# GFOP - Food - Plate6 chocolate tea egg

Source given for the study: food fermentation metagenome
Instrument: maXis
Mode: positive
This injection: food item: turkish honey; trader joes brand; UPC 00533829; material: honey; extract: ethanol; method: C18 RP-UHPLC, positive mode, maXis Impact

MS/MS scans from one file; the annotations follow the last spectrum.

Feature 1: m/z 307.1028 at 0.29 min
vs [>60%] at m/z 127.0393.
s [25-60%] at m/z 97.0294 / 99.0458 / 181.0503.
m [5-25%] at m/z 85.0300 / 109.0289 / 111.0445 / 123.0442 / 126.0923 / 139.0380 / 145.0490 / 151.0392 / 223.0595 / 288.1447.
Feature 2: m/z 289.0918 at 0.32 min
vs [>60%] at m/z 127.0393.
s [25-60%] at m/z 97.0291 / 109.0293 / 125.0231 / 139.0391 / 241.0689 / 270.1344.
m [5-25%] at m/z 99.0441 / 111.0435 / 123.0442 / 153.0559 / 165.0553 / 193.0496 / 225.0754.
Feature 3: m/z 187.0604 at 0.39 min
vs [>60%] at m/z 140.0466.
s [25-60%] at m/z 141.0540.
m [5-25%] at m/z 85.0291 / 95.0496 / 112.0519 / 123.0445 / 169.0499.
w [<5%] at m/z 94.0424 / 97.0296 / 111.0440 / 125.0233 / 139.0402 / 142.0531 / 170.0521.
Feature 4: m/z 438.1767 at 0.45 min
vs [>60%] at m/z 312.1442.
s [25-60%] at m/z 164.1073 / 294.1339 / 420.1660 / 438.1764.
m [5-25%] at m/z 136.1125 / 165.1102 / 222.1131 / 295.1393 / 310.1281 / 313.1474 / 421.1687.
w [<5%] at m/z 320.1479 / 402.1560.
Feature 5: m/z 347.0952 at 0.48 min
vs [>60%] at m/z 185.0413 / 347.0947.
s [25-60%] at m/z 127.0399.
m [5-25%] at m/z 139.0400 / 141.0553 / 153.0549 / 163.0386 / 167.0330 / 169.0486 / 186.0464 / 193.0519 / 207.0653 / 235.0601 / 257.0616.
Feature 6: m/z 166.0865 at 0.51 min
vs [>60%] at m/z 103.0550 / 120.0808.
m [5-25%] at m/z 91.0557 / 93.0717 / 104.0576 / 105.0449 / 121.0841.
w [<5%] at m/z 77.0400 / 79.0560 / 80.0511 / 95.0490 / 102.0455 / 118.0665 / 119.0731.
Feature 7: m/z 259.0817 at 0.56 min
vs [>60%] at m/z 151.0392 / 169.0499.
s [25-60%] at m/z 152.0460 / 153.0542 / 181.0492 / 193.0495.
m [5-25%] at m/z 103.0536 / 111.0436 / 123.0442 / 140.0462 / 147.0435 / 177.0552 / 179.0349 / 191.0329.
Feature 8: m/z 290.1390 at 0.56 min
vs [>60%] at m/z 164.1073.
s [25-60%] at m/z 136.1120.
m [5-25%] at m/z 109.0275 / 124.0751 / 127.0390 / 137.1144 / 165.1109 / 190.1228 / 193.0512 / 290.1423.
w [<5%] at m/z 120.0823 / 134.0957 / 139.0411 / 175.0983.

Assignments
1 (307.1028): Ion formula C12H19O9+; adduct and structure open. (p = 0.98).
Assigned peaks: m/z 223.0595 C11H11O5+ loss of CH8O4 | m/z 181.0503 C9H9O4+ | m/z 151.0392 C8H7O3+ | m/z 145.0490 C6H9O4+ | m/z 127.0393 C6H7O3+ | m/z 123.0442 C7H7O2+ | m/z 111.0445 C6H7O2+ | m/z 109.0289 C6H5O2+ | m/z 97.0294 C5H5O2+
2 (289.0918): Ion formula C12H17O8+; adduct and structure open. (p = 0.99).
Assigned peaks: m/z 225.0754 C11H13O5+ loss of CH2O2 + H2O | m/z 193.0496 C10H9O4+ loss of C2H8O4 | m/z 165.0553 C9H9O3+ | m/z 139.0391 C7H7O3+ | m/z 127.0393 C6H7O3+ | m/z 125.0231 C6H5O3+ | m/z 123.0442 C7H7O2+ | m/z 111.0435 C6H7O2+ | m/z 109.0293 C6H5O2+ | m/z 99.0441 C5H7O2+ | m/z 97.0291 C5H5O2+
3 (187.0604): C8H11O5+; most likely C8H10O5 as [M+H]+. No structure assigned.
Assigned peaks: m/z 169.0499 C8H9O4+ loss of H2O | m/z 141.0540 C7H9O3+ loss of CH2O2 | m/z 140.0466 C7H8O3+• | m/z 123.0445 C7H7O2+ loss of CH2O2 + H2O | m/z 111.0440 C6H7O2+ loss of C2H4O3 | m/z 95.0496 C6H7O+ loss of C2H4O4 | m/z 85.0291 C4H5O2+
Ranked candidates for C8H10O5 [M+H]+: Cc1cc(=O)c(O)c(C(O)CO)o1 (in silico), p=14% | Cc1oc(C(O)CO)cc(=O)c1O (in silico), p=5% | none of these, p=81%
4 (438.1767): C21H28NO9+ fits the precursor and fragments; [M+H]+ of C21H27NO9. Structure not assigned.
Assigned peaks: m/z 438.1764 precursor | m/z 420.1660 C21H26NO8+ loss of H2O | m/z 312.1442 C15H22NO6+ | m/z 310.1281 C15H20NO6+ | m/z 294.1339 C15H20NO5+ | m/z 222.1131 C12H16NO3+ | m/z 164.1073 C10H14NO+ | m/z 136.1125 C9H14N+
5 (347.0952): Ion formula C12H20NaO10+; adduct and structure open. (p = 0.91).
Assigned peaks: m/z 347.0947 precursor | m/z 207.0653 C11H11O4+ | m/z 185.0413 C6H10NaO5+ | m/z 163.0386 C9H7O3+ | m/z 153.0549 C8H9O3+ | m/z 141.0553 C7H9O3+ | m/z 139.0400 C7H7O3+ | m/z 127.0399 C6H7O3+
6 (166.0865): Putatively Phenylalanine (C9H11NO2, [M+H]+): c1ccccc1CC(N)C(=O)O.
Assigned peaks: m/z 120.0808 C8H10N+ phenylalanine immonium | m/z 103.0550 C8H7+ loss of CH5NO2 | m/z 95.0490 C6H7O+ loss of C3H5NO
7 (259.0817): C11H15O7+; most likely C11H14O7 as [M+H]+. No structure assigned. (p = 0.92).
Assigned peaks: m/z 193.0495 C10H9O4+ loss of CH6O3 | m/z 181.0492 C9H9O4+ loss of C2H6O3 | m/z 179.0349 C9H7O4+ loss of C2H8O3 | m/z 177.0552 C10H9O3+ loss of CH6O4 | m/z 169.0499 C8H9O4+ loss of C3H6O3 | m/z 153.0542 C8H9O3+ | m/z 152.0460 C8H8O3+• | m/z 151.0392 C8H7O3+ | m/z 147.0435 C9H7O2+ | m/z 140.0462 C7H8O3+• | m/z 123.0442 C7H7O2+ | m/z 111.0436 C6H7O2+ | m/z 103.0536 C8H7+
8 (290.1390): Ion formula C16H20NO4+; adduct and structure open.
Assigned peaks: m/z 290.1423 precursor | m/z 190.1228 C12H16NO+ | m/z 164.1073 C10H14NO+ | m/z 136.1120 C9H14N+ | m/z 134.0957 C9H12N+ | m/z 127.0390 C6H7O3+ | m/z 124.0751 C7H10NO+ | m/z 109.0275 C6H5O2+
